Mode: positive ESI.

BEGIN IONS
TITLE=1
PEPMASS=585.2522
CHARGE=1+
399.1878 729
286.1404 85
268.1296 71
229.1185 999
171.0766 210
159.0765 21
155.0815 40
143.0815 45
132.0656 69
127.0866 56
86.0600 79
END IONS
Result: Ion C24H37N6O11+, likely [M+H]+ of C24H36N6O11; structure open. (p = 1.00). Retention 76 s.
Annotated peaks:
  86.0600: C4H8NO+
  127.0866: C6H11N2O+
  132.0656: C5H10NO3+
  143.0815: C6H11N2O2+
  155.0815: C7H11N2O2+
  171.0766: C7H11N2O3+
  229.1185: C10H17N2O4+
  268.1296: C12H18N3O4+
  286.1404: C12H20N3O5+
Chance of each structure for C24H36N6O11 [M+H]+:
  NCC(=O)NC(CCC(=O)O)C(=O)N1CC(O)CC1C(=O)NCC(=O)N1CCCC1C(=O)N1CC(O)CC1C(=O)O (in silico) (0.13)
  something else (0.87)

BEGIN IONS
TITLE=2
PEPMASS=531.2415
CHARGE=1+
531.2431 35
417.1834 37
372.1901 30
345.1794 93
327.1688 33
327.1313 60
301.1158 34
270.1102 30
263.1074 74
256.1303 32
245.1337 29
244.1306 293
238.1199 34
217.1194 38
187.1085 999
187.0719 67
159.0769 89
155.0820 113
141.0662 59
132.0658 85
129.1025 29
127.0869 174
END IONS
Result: Ion C21H35N6O10+, likely [M+H]+ of C21H34N6O10; structure open. (p = 0.95). Retention 77 s.
Annotated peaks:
  127.0869: C6H11N2O+
  132.0658: C5H10NO3+
  141.0662: C6H9N2O2+
  155.0820: C7H11N2O2+
  159.0769: C6H11N2O3+
  187.1085: C8H15N2O3+
  531.2431: C21H35N6O10+ precursor

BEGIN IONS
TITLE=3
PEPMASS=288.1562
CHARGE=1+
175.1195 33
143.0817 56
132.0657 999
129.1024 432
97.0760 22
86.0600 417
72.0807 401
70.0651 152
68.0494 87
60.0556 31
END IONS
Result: Ion C12H22N3O5+, likely [M+H]+ of C12H21N3O5; structure open. (p = 1.00). Retention 78 s.
Annotated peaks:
  68.0494: C4H6N+
  70.0651: C4H8N+
  72.0807: C4H10N+
  86.0600: C4H8NO+
  129.1024: C6H13N2O+
  132.0657: C5H10NO3+
  143.0817: C6H11N2O2+
Chance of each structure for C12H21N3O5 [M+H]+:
  CC(C)C(NC(=O)CN)C(=O)N1CC(O)CC1C(=O)O (0.14)
  something else (0.86)

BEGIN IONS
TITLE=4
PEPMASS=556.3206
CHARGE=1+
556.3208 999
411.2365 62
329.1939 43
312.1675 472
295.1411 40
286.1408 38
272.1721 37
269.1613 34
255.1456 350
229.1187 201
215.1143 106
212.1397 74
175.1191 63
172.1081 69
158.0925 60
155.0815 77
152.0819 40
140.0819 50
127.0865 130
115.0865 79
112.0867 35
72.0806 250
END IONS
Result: Ion C23H42N9O7+, likely [M+H]+ of C23H41N9O7; structure open. Class: Polypeptides. (p = 0.99). Retention 79 s.
Annotated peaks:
  72.0806: C4H10N+
  112.0867: C5H10N3+
  115.0865: C5H11N2O+
  127.0865: C6H11N2O+
  140.0819: C6H10N3O+
  152.0819: C7H10N3O+
  155.0815: C7H11N2O2+
  158.0925: C6H12N3O2+
  172.1081: C7H14N3O2+
  175.1191: C6H15N4O2+
  212.1397: C10H18N3O2+
  215.1143: C8H15N4O3+
  255.1456: C11H19N4O3+
  269.1613: C12H21N4O3+
  272.1721: C11H22N5O3+
  312.1675: C13H22N5O4+
  329.1939: C13H25N6O4+
  556.3208: C23H42N9O7+ precursor

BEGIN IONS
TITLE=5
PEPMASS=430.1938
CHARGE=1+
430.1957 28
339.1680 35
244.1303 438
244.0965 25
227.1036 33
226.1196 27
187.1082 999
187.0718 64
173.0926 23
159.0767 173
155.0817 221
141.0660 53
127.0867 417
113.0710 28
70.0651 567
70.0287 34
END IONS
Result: Ion C17H28N5O8+, likely [M+H]+ of C17H27N5O8; structure open. (p = 0.97). Retention 81 s.
Annotated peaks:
  70.0651: C4H8N+
  127.0867: C6H11N2O+
  141.0660: C6H9N2O2+
  155.0817: C7H11N2O2+
  159.0767: C6H11N2O3+
  187.0718: C7H11N2O4+
  187.1082: C8H15N2O3+
  430.1957: C17H28N5O8+ precursor
Chance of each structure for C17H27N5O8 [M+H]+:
  CC(NC(=O)C1CCCN1C(=O)CNC(=O)C(C)NC(=O)C(N)CC(=O)O)C(=O)O (in silico) (0.15)
  something else (0.85)

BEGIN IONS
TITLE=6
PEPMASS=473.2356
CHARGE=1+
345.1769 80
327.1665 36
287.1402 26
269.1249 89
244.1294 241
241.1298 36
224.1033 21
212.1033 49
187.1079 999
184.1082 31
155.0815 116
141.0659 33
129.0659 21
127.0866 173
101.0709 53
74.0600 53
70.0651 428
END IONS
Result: Ion C19H33N6O8+, likely [M+H]+ of C19H32N6O8; structure open. (p = 0.95). Retention 83 s.
Annotated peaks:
  70.0651: C4H8N+
  74.0600: C3H8NO+
  101.0709: C4H9N2O+
  127.0866: C6H11N2O+
  155.0815: C7H11N2O2+
  187.1079: C8H15N2O3+
  212.1033: C9H14N3O3+
  244.1294: C10H18N3O4+
  269.1249: C11H17N4O4+
  345.1769: C14H25N4O6+

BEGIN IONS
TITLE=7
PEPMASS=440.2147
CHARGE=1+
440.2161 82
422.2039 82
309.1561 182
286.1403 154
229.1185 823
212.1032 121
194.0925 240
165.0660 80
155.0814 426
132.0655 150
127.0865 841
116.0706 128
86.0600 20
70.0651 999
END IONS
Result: Ion C19H30N5O7+, likely [M+H]+ of C19H29N5O7; structure open. (p = 0.99). Retention 83 s.
Annotated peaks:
  70.0651: C4H8N+
  116.0706: C5H10NO2+
  127.0865: C6H11N2O+
  132.0655: C5H10NO3+
  155.0814: C7H11N2O2+
  165.0660: C8H9N2O2+
  194.0925: C9H12N3O2+
  212.1032: C9H14N3O3+
  229.1185: C10H17N2O4+
  286.1403: C12H20N3O5+
  309.1561: C14H21N4O4+
  422.2039: C19H28N5O6+ (loss of H2O)
  440.2161: C19H30N5O7+ precursor
Chance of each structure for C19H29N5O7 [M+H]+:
  NCC(=O)N1CCCC1C(=O)NCC(=O)N1CCCC1C(=O)N1CC(O)CC1C(=O)O (in silico) (0.21)
  something else (0.79)

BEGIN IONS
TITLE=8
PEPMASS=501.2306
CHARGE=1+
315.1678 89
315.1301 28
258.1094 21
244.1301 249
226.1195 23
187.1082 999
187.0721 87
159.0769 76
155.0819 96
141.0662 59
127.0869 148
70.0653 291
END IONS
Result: Ion C20H33N6O9+, likely [M+H]+ of C20H32N6O9; structure open. (p = 0.93). Retention 85 s.
Annotated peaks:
  70.0653: C4H8N+
  127.0869: C6H11N2O+
  141.0662: C6H9N2O2+
  155.0819: C7H11N2O2+
  159.0769: C6H11N2O3+
  187.1082: C8H15N2O3+
  244.1301: C10H18N3O4+

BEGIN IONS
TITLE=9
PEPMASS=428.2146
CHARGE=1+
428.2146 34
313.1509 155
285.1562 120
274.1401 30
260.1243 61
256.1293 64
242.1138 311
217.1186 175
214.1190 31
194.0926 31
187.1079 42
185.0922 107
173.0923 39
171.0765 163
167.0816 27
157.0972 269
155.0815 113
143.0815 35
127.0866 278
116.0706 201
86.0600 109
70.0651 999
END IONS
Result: Ion C18H30N5O7+, likely [M+H]+ of C18H29N5O7; structure open. Class: Polypeptides. (p = 0.96). Retention 85 s.
Annotated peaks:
  70.0651: C4H8N+
  86.0600: C4H8NO+
  116.0706: C5H10NO2+
  127.0866: C6H11N2O+
  155.0815: C7H11N2O2+
  157.0972: C7H13N2O2+
  171.0765: C7H11N2O3+
  185.0922: C8H13N2O3+
  187.1079: C8H15N2O3+
  217.1186: C9H17N2O4+
  242.1138: C10H16N3O4+
  256.1293: C11H18N3O4+
  260.1243: C10H18N3O5+
  285.1562: C12H21N4O4+
  313.1509: C13H21N4O5+
  428.2146: C18H30N5O7+ precursor
Chance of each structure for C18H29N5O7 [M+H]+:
  CC(O)C(NC(=O)CNC(=O)C1CCCN1C(=O)CN)C(=O)N1CCCC1C(=O)O (0.05)
  CC(NC(=O)C(CO)NC(=O)C1CCCN1C(=O)CN)C(=O)N1CCCC1C(=O)O (in silico) (0.04)
  CC(NC(=O)C(CO)NC(=O)CNC(=O)C1CCCN1)C(=O)N1CCCC1C(=O)O (in silico) (0.04)
  something else (0.87)

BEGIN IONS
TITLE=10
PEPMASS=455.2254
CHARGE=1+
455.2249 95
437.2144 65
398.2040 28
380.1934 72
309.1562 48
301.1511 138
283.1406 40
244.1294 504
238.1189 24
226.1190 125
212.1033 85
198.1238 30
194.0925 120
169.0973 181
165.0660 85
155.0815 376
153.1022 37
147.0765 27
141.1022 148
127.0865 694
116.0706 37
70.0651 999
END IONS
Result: Ion C19H31N6O7+, likely [M+H]+ of C19H30N6O7; structure open. Class: Polypeptides. (p = 1.00). Retention 86 s.
Annotated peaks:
  70.0651: C4H8N+
  127.0865: C6H11N2O+
  141.1022: C7H13N2O+
  155.0815: C7H11N2O2+
  165.0660: C8H9N2O2+
  169.0973: C8H13N2O2+
  194.0925: C9H12N3O2+
  212.1033: C9H14N3O3+
  226.1190: C10H16N3O3+
  244.1294: C10H18N3O4+
  283.1406: C12H19N4O4+
  301.1511: C12H21N4O5+
  309.1562: C14H21N4O4+
  380.1934: C17H26N5O5+ (loss of C2H5NO2)
  437.2144: C19H29N6O6+ (loss of H2O)
  455.2249: C19H31N6O7+ precursor
Chance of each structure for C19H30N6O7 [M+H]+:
  CC(NC(=O)C1CCCN1C(=O)CNC(=O)C1CCCN1C(=O)CN)C(=O)NCC(=O)O (in silico) (0.19)
  something else (0.81)

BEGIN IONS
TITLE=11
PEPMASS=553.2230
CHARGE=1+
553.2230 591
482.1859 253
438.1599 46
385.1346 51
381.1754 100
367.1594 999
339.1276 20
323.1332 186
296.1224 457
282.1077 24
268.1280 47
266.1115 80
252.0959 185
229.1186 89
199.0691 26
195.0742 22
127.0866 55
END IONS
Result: Ion C21H34N6NaO10+, likely [M+Na]+ of C21H34N6O10; structure open. Class: Polypeptides. This ion alone may not settle the call. (p = 0.91). Retention 86 s.
Annotated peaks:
  127.0866: C6H11N2O+
  229.1186: C10H17N2O4+
  252.0959: C9H15N3NaO4+
  266.1115: C10H17N3NaO4+
  296.1224: C11H19N3NaO5+
  438.1599: C16H25N5NaO8+
  482.1859: C18H29N5NaO9+ (loss of C3H5NO)
  553.2230: C21H34N6NaO10+ precursor

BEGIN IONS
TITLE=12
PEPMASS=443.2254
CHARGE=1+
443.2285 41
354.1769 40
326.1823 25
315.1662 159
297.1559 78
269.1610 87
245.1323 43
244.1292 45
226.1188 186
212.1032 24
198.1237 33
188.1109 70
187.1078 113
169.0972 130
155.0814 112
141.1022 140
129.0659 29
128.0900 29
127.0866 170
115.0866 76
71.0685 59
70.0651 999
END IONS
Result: Ion C18H31N6O7+, likely [M+H]+ of C18H30N6O7; structure open. Class: Polypeptides. (p = 0.98). Retention 87 s.
Annotated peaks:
  70.0651: C4H8N+
  115.0866: C5H11N2O+
  127.0866: C6H11N2O+
  141.1022: C7H13N2O+
  155.0814: C7H11N2O2+
  169.0972: C8H13N2O2+
  187.1078: C8H15N2O3+
  226.1188: C10H16N3O3+
  244.1292: C10H18N3O4+
  269.1610: C12H21N4O3+
  297.1559: C13H21N4O4+
  315.1662: C13H23N4O5+
  443.2285: C18H31N6O7+ precursor
Chance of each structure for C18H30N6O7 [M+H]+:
  CC(N)C(=O)NCC(=O)N1CCCC1C(=O)NC(C)C(=O)NCC(=O)NC(C)C(=O)O (in silico) (0.13)
  something else (0.87)

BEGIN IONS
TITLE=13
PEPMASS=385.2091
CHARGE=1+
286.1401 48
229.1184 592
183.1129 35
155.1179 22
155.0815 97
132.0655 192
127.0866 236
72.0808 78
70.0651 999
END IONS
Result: Ion C17H29N4O6+, likely [M+H]+ of C17H28N4O6; structure open. (p = 0.99). Retention 88 s.
Annotated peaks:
  70.0651: C4H8N+
  72.0808: C4H10N+
  127.0866: C6H11N2O+
  132.0655: C5H10NO3+
  155.0815: C7H11N2O2+
  229.1184: C10H17N2O4+
  286.1401: C12H20N3O5+ (loss of C5H9NO)
Chance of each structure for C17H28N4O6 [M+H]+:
  CC(C)C(N)C(=O)NCC(=O)N1CCCC1C(=O)N1CC(O)CC1C(=O)O (in silico) (0.19)
  something else (0.81)

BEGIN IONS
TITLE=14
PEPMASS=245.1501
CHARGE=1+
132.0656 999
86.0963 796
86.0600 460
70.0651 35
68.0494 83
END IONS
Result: The ion is C11H21N2O4+. Class: Carboxylic acids and derivatives. (p = 1.00). Retention 90 s.
Annotated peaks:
  68.0494: C4H6N+
  86.0600: C4H8NO+
  86.0963: C5H12N+
  132.0656: C5H10NO3+

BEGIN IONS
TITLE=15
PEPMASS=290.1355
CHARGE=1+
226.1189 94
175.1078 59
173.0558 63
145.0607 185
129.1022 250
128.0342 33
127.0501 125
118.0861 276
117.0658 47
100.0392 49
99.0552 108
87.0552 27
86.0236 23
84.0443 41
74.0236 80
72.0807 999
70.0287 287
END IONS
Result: Ion C11H20N3O6+, likely [M+H]+ of C11H19N3O6; structure open. (p = 0.97). Retention 90 s.
Annotated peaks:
  70.0287: C3H4NO+
  72.0807: C4H10N+
  74.0236: C2H4NO2+
  84.0443: C4H6NO+
  99.0552: C4H7N2O+
  100.0392: C4H6NO2+
  117.0658: C4H9N2O2+
  118.0861: C5H12NO2+
  127.0501: C5H7N2O2+
  129.1022: C6H13N2O+
  145.0607: C5H9N2O3+
  173.0558: C6H9N2O4+
  175.1078: C7H15N2O3+
  226.1189: C10H16N3O3+ (loss of CH2O2 + H2O)
Chance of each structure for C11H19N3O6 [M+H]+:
  Asp-Gly-Val, CC(C)C(NC(=O)CNC(=O)C(N)CC(=O)O)C(=O)O (0.14)
  CC(C)C(NC(=O)CNC(=O)CC(N)C(=O)O)C(=O)O (in silico) (0.04)
  something else (0.82)

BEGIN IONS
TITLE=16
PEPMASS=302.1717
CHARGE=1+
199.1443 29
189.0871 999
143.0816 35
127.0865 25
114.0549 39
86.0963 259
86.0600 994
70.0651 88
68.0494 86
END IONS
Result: Ion C13H24N3O5+, likely [M+H]+ of C13H23N3O5; structure open. (p = 0.99). Retention 92 s.
Annotated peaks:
  68.0494: C4H6N+
  70.0651: C4H8N+
  86.0600: C4H8NO+
  86.0963: C5H12N+
  189.0871: C7H13N2O4+
Chance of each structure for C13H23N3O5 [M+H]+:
  CC(C)CC(N)C(=O)N1CC(O)CC1C(=O)NCC(=O)O (in silico) (0.09)
  CCC(C)C(N)C(=O)N1CC(O)CC1C(=O)NCC(=O)O (in silico) (0.06)
  something else (0.85)

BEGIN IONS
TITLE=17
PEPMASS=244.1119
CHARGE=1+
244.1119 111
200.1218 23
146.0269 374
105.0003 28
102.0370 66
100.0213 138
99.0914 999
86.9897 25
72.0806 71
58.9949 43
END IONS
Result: Tentative composition C10H18N3O2S+. (p = 0.81). Retention 92 s.
Annotated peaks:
  58.9949: C2H3S+
  72.0806: C4H10N+
  99.0914: C5H11N2+
  100.0213: C4H6NS+
  102.0370: C4H8NS+
  146.0269: C5H8NO2S+ (loss of C5H10N2)
  244.1119: C10H18N3O2S+ precursor

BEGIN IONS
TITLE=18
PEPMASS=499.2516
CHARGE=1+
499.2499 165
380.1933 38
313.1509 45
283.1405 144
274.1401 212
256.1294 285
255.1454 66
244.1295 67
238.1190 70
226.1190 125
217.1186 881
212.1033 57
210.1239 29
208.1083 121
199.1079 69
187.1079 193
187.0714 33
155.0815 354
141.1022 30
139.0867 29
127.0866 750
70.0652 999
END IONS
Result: Ion C21H35N6O8+, likely [M+H]+ of C21H34N6O8; structure open. (p = 0.99). Retention 93 s.
Annotated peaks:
  70.0652: C4H8N+
  127.0866: C6H11N2O+
  155.0815: C7H11N2O2+
  187.1079: C8H15N2O3+
  199.1079: C9H15N2O3+
  208.1083: C10H14N3O2+
  212.1033: C9H14N3O3+
  217.1186: C9H17N2O4+
  226.1190: C10H16N3O3+
  238.1190: C11H16N3O3+
  244.1295: C10H18N3O4+
  255.1454: C11H19N4O3+
  256.1294: C11H18N3O4+
  274.1401: C11H20N3O5+
  283.1405: C12H19N4O4+
  313.1509: C13H21N4O5+
  499.2499: C21H35N6O8+ precursor
Chance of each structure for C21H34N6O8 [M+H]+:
  CC(NC(=O)C1CCCN1C(=O)CN)C(=O)NCC(=O)N1CCCC1C(=O)NC(C(=O)O)C(C)O (in silico) (0.11)
  something else (0.89)

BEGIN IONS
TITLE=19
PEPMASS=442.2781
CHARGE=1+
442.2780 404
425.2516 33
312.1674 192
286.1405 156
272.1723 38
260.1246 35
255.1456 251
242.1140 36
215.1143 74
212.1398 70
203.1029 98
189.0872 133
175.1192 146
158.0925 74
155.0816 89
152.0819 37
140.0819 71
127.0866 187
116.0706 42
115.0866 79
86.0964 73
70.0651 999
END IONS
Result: Ion C19H36N7O5+, likely [M+H]+ of C19H35N7O5; structure open. (p = 1.00). Retention 95 s.
Annotated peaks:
  70.0651: C4H8N+
  86.0964: C5H12N+
  115.0866: C5H11N2O+
  116.0706: C5H10NO2+
  127.0866: C6H11N2O+
  140.0819: C6H10N3O+
  155.0816: C7H11N2O2+
  158.0925: C6H12N3O2+
  175.1192: C6H15N4O2+
  189.0872: C7H13N2O4+
  203.1029: C8H15N2O4+
  212.1398: C10H18N3O2+
  215.1143: C8H15N4O3+
  255.1456: C11H19N4O3+
  286.1405: C12H20N3O5+
  312.1674: C13H22N5O4+
  442.2780: C19H36N7O5+ precursor

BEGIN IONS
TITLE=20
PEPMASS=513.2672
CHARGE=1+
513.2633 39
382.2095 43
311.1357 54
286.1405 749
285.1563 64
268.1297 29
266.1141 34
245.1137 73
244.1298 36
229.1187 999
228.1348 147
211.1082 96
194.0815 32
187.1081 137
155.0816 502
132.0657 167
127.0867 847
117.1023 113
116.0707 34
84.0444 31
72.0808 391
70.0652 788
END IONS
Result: Ion C22H37N6O8+, likely [M+H]+ of C22H36N6O8; structure open. (p = 0.93). Retention 95 s.
Annotated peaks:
  70.0652: C4H8N+
  72.0808: C4H10N+
  117.1023: C5H13N2O+
  127.0867: C6H11N2O+
  132.0657: C5H10NO3+
  155.0816: C7H11N2O2+
  187.1081: C8H15N2O3+
  211.1082: C10H15N2O3+
  228.1348: C10H18N3O3+
  285.1563: C12H21N4O4+
  286.1405: C12H20N3O5+
  311.1357: C13H19N4O5+
  382.2095: C17H28N5O5+
  513.2633: C22H37N6O8+ precursor

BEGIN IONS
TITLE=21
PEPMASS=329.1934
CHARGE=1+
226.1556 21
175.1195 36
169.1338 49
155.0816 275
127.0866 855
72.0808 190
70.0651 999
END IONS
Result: Ion C13H25N6O4+, likely [M+H]+ of C13H24N6O4; structure open. (p = 0.95). Retention 96 s.
Annotated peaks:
  70.0651: C4H8N+
  72.0808: C4H10N+
  127.0866: C6H11N2O+
  155.0816: C7H11N2O2+
  169.1338: C9H17N2O+
Chance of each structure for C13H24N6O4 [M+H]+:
  H-Gly-Pro-Arg-OH, NCC(=O)N1CCCC1C(=O)NC(CCCN=C(N)N)C(=O)O (0.11)
  something else (0.89)

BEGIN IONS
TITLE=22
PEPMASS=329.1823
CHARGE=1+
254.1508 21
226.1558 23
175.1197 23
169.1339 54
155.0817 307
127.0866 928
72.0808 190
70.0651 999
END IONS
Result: Ion C14H25N4O5+, likely [M+H]+ of C14H24N4O5; structure open. Class: Polypeptides. (p = 0.99). Retention 97 s.
Annotated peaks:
  70.0651: C4H8N+
  72.0808: C4H10N+
  127.0866: C6H11N2O+
  155.0817: C7H11N2O2+
  169.1339: C9H17N2O+
Chance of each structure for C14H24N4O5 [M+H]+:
  CC(C)C(NC(=O)C1CCCN1C(=O)CN)C(=O)NCC(=O)O (in silico) (0.20)
  something else (0.80)

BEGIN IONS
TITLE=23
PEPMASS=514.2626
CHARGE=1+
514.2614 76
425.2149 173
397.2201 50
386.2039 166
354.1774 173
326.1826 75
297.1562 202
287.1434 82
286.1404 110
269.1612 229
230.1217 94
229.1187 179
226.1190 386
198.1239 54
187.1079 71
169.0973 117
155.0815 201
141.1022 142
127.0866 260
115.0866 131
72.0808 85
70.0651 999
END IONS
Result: Ion C21H36N7O8+, likely [M+H]+ of C21H35N7O8; structure open. (p = 0.98). Retention 97 s.
Annotated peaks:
  70.0651: C4H8N+
  72.0808: C4H10N+
  115.0866: C5H11N2O+
  127.0866: C6H11N2O+
  141.1022: C7H13N2O+
  155.0815: C7H11N2O2+
  169.0973: C8H13N2O2+
  187.1079: C8H15N2O3+
  198.1239: C9H16N3O2+
  226.1190: C10H16N3O3+
  269.1612: C12H21N4O3+
  286.1404: C12H20N3O5+
  297.1562: C13H21N4O4+
  326.1826: C14H24N5O4+
  354.1774: C15H24N5O5+
  386.2039: C16H28N5O6+
  397.2201: C17H29N6O5+
  425.2149: C18H29N6O6+ (loss of C3H7NO2)
  514.2614: C21H36N7O8+ precursor

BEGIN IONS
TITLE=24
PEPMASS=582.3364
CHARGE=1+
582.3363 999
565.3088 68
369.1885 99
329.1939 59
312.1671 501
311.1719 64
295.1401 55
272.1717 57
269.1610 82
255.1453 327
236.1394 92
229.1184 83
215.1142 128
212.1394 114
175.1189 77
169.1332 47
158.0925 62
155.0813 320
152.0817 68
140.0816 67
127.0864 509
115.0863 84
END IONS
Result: Ion C25H44N9O7+, likely [M+H]+ of C25H43N9O7; structure open. (p = 0.99). Retention 101 s.
Annotated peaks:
  115.0863: C5H11N2O+
  127.0864: C6H11N2O+
  140.0816: C6H10N3O+
  152.0817: C7H10N3O+
  155.0813: C7H11N2O2+
  158.0925: C6H12N3O2+
  169.1332: C9H17N2O+
  175.1189: C6H15N4O2+
  212.1394: C10H18N3O2+
  215.1142: C8H15N4O3+
  229.1184: C10H17N2O4+
  236.1394: C12H18N3O2+
  255.1453: C11H19N4O3+
  269.1610: C12H21N4O3+
  272.1717: C11H22N5O3+
  295.1401: C13H19N4O4+
  329.1939: C13H25N6O4+
  369.1885: C15H25N6O5+
  565.3088: C25H41N8O7+ (loss of NH3)
  582.3363: C25H44N9O7+ precursor

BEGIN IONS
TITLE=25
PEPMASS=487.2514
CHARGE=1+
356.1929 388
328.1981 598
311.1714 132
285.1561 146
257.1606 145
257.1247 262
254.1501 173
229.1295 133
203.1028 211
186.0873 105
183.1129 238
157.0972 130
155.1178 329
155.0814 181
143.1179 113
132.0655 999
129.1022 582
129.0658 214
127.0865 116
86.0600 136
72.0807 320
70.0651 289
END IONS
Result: Ion C20H35N6O8+, likely [M+H]+ of C20H34N6O8; structure open. (p = 0.93). Retention 103 s.
Annotated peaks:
  70.0651: C4H8N+
  72.0807: C4H10N+
  86.0600: C4H8NO+
  127.0865: C6H11N2O+
  129.0658: C5H9N2O2+
  129.1022: C6H13N2O+
  132.0655: C5H10NO3+
  143.1179: C7H15N2O+
  155.0814: C7H11N2O2+
  155.1178: C8H15N2O+
  157.0972: C7H13N2O2+
  183.1129: C9H15N2O2+
  186.0873: C7H12N3O3+
  203.1028: C8H15N2O4+
  229.1295: C9H17N4O3+
  254.1501: C12H20N3O3+
  257.1247: C10H17N4O4+
  257.1606: C11H21N4O3+
  285.1561: C12H21N4O4+
  311.1714: C14H23N4O4+
  328.1981: C14H26N5O4+
  356.1929: C15H26N5O5+

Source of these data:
Organism: Burkholderia
MS platform: Orbitrap ID-X
Extract: methanol pellet extraction
Method: Orbitrap ID-X LC-MS/MS
Medium: 2S4G
Data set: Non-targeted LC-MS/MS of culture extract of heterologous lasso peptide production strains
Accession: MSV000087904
